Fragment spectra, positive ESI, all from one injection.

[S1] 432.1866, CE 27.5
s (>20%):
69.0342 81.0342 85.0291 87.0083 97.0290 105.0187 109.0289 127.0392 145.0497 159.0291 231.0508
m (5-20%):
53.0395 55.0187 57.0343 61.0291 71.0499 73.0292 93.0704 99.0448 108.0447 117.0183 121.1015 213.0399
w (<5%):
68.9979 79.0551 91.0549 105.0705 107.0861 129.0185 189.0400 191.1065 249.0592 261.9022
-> Level 2: C19H26O10 | [M+NH4]+ | Cc1cc(OC2OC(COC(=O)CC(=O)O)C(O)C(O)C2O)c(C(C)C)cc1O Stereochemistry is not determined.
Assigned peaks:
231.0508 C9H11O7+
213.0399 C9H9O6+
191.1065 C12H15O2+
189.0400 C7H9O6+
159.0291 C6H7O5+
145.0497 C6H9O4+
129.0185 C5H5O4+
127.0392 C6H7O3+
117.0183 C4H5O4+
109.0289 C6H5O2+
108.0447 C6H6NO+
105.0187 C3H5O4+
99.0448 C5H7O2+
97.0290 C5H5O2+
87.0083 C3H3O3+
85.0291 C4H5O2+
81.0342 C5H5O+
73.0292 C3H5O2+
71.0499 C4H7O+
69.0342 C4H5O+
61.0291 C2H5O2+
57.0343 C3H5O+
55.0187 C3H3O+
53.0395 C4H5+

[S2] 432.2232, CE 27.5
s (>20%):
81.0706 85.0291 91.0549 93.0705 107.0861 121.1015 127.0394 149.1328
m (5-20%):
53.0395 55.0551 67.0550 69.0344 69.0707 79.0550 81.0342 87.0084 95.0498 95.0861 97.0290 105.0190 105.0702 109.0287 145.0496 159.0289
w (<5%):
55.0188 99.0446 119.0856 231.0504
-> Ion C20H34NO9+, likely [M+NH4]+ of C20H30O9; structure open. Estimated probability 0.99.
Assigned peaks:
159.0289 C6H7O5+
149.1328 C11H17+
145.0496 C6H9O4+
127.0394 C6H7O3+
121.1015 C9H13+
119.0856 C9H11+
109.0287 C6H5O2+
107.0861 C8H11+
105.0702 C8H9+
105.0190 C3H5O4+
99.0446 C5H7O2+
97.0290 C5H5O2+
95.0861 C7H11+
95.0498 C6H7O+
93.0705 C7H9+
91.0549 C7H7+
87.0084 C3H3O3+
85.0291 C4H5O2+
81.0706 C6H9+
81.0342 C5H5O+
79.0550 C6H7+
69.0707 C5H9+
69.0344 C4H5O+
67.0550 C5H7+
55.0551 C4H7+
53.0395 C4H5+

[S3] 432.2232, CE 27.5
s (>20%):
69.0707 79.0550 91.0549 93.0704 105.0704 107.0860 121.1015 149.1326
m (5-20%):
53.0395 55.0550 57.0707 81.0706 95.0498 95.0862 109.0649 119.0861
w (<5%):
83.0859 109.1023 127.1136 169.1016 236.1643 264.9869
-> Ion C20H34NO9+, likely [M+NH4]+ of C20H30O9; structure open. Estimated probability 0.94.
Assigned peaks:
236.1643 C14H22NO2+
149.1326 C11H17+
121.1015 C9H13+
119.0861 C9H11+
109.1023 C8H13+
109.0649 C7H9O+
107.0860 C8H11+
105.0704 C8H9+
95.0862 C7H11+
95.0498 C6H7O+
93.0704 C7H9+
91.0549 C7H7+
83.0859 C6H11+
81.0706 C6H9+
79.0550 C6H7+
69.0707 C5H9+
57.0707 C4H9+
55.0550 C4H7+
53.0395 C4H5+

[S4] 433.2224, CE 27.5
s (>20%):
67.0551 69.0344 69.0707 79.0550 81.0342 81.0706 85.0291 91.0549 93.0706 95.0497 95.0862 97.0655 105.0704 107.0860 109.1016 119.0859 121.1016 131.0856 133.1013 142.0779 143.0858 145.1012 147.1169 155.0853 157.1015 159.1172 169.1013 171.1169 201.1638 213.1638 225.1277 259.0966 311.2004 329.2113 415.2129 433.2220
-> Ion formula C24H33O7+; adduct and structure open. Estimated probability 0.99.
Assigned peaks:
433.2220 C24H33O7+ (precursor)
415.2129 C24H31O6+ (loss of H2O)
329.2113 C21H29O3+
259.0966 C15H15O4+
225.1277 C16H17O+
213.1638 C16H21+
201.1638 C15H21+
171.1169 C13H15+
169.1013 C13H13+
159.1172 C12H15+
157.1015 C12H13+
155.0853 C12H11+
147.1169 C11H15+
145.1012 C11H13+
143.0858 C11H11+
142.0779 C11H10+•
133.1013 C10H13+
131.0856 C10H11+
121.1016 C9H13+
119.0859 C9H11+
109.1016 C8H13+
107.0860 C8H11+
105.0704 C8H9+
97.0655 C6H9O+
95.0862 C7H11+
95.0497 C6H7O+
93.0706 C7H9+
91.0549 C7H7+
85.0291 C4H5O2+
81.0706 C6H9+
81.0342 C5H5O+
79.0550 C6H7+
69.0707 C5H9+
69.0344 C4H5O+
67.0551 C5H7+

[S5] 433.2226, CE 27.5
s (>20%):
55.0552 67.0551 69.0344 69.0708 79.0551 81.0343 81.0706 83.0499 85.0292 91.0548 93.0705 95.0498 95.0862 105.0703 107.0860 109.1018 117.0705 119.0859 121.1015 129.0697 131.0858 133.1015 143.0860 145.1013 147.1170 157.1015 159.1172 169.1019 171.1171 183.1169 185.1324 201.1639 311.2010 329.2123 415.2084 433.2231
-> Ion formula C24H33O7+; adduct and structure open. Estimated probability 0.99.
Assigned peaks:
433.2231 C24H33O7+ (precursor)
329.2123 C21H29O3+
311.2010 C21H27O2+
201.1639 C15H21+
185.1324 C14H17+
183.1169 C14H15+
171.1171 C13H15+
169.1019 C13H13+
159.1172 C12H15+
157.1015 C12H13+
147.1170 C11H15+
145.1013 C11H13+
143.0860 C11H11+
133.1015 C10H13+
131.0858 C10H11+
129.0697 C10H9+
121.1015 C9H13+
119.0859 C9H11+
117.0705 C9H9+
109.1018 C8H13+
107.0860 C8H11+
105.0703 C8H9+
95.0862 C7H11+
95.0498 C6H7O+
93.0705 C7H9+
91.0548 C7H7+
85.0292 C4H5O2+
83.0499 C5H7O+
81.0706 C6H9+
81.0343 C5H5O+
79.0551 C6H7+
69.0708 C5H9+
69.0344 C4H5O+
67.0551 C5H7+
55.0552 C4H7+

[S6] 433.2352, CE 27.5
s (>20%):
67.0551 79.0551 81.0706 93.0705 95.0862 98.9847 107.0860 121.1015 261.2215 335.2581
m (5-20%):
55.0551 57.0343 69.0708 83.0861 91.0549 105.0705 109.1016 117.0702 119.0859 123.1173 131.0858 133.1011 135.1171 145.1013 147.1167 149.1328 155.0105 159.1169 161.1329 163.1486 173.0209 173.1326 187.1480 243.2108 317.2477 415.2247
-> Ion C21H38O7P+, likely [M+H]+ of C21H37O7P; structure open. Likely class: Glycerophospholipids. Estimated probability 0.92.
Assigned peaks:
415.2247 C21H36O6P+ (loss of H2O)
335.2581 C21H35O3+ (loss of H3PO4)
261.2215 C18H29O+
243.2108 C18H27+
187.1480 C14H19+
173.1326 C13H17+
173.0209 C3H10O6P+
163.1486 C12H19+
161.1329 C12H17+
159.1169 C12H15+
155.0105 C3H8O5P+
149.1328 C11H17+
147.1167 C11H15+
145.1013 C11H13+
135.1171 C10H15+
133.1011 C10H13+
131.0858 C10H11+
123.1173 C9H15+
121.1015 C9H13+
119.0859 C9H11+
117.0702 C9H9+
109.1016 C8H13+
107.0860 C8H11+
105.0705 C8H9+
98.9847 H4O4P+
95.0862 C7H11+
93.0705 C7H9+
91.0549 C7H7+
83.0861 C6H11+
81.0706 C6H9+
79.0551 C6H7+
69.0708 C5H9+
67.0551 C5H7+
57.0343 C3H5O+
55.0551 C4H7+

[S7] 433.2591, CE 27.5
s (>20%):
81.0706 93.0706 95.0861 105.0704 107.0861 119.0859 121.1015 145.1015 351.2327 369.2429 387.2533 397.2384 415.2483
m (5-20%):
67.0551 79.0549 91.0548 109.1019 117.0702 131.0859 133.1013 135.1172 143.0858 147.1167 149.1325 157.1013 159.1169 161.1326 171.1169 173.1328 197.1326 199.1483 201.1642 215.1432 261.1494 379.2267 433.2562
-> Ion formula C25H37O6+; adduct and structure open. Estimated probability 0.96.
Assigned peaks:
433.2562 C25H37O6+ (precursor)
415.2483 C25H35O5+ (loss of H2O)
397.2384 C25H33O4+ (loss of 2 H2O)
387.2533 C24H35O4+ (loss of CH2O2)
369.2429 C24H33O3+ (loss of CH2O2 + H2O)
351.2327 C24H31O2+ (loss of CH6O4)
261.1494 C16H21O3+
215.1432 C15H19O+
201.1642 C15H21+
199.1483 C15H19+
197.1326 C15H17+
173.1328 C13H17+
171.1169 C13H15+
161.1326 C12H17+
159.1169 C12H15+
157.1013 C12H13+
149.1325 C11H17+
147.1167 C11H15+
145.1015 C11H13+
143.0858 C11H11+
135.1172 C10H15+
133.1013 C10H13+
131.0859 C10H11+
121.1015 C9H13+
119.0859 C9H11+
117.0702 C9H9+
109.1019 C8H13+
107.0861 C8H11+
105.0704 C8H9+
95.0861 C7H11+
93.0706 C7H9+
91.0548 C7H7+
81.0706 C6H9+
79.0549 C6H7+
67.0551 C5H7+

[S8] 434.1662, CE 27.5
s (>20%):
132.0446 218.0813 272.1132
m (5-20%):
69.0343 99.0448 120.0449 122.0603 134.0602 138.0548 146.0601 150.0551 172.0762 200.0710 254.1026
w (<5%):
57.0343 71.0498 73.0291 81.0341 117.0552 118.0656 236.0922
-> Ion formula C18H28NO11+; adduct and structure open. Estimated probability 1.00.
Assigned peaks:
272.1132 C12H18NO6+
254.1026 C12H16NO5+
236.0922 C12H14NO4+
218.0813 C12H12NO3+
200.0710 C12H10NO2+
172.0762 C11H10NO+
150.0551 C8H8NO2+
146.0601 C9H8NO+
138.0548 C7H8NO2+
134.0602 C8H8NO+
132.0446 C8H6NO+
122.0603 C7H8NO+
120.0449 C7H6NO+
118.0656 C8H8N+
99.0448 C5H7O2+
69.0343 C4H5O+

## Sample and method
Source given for the study: Helianthus annuus
Instrument: Q Exactive
Study: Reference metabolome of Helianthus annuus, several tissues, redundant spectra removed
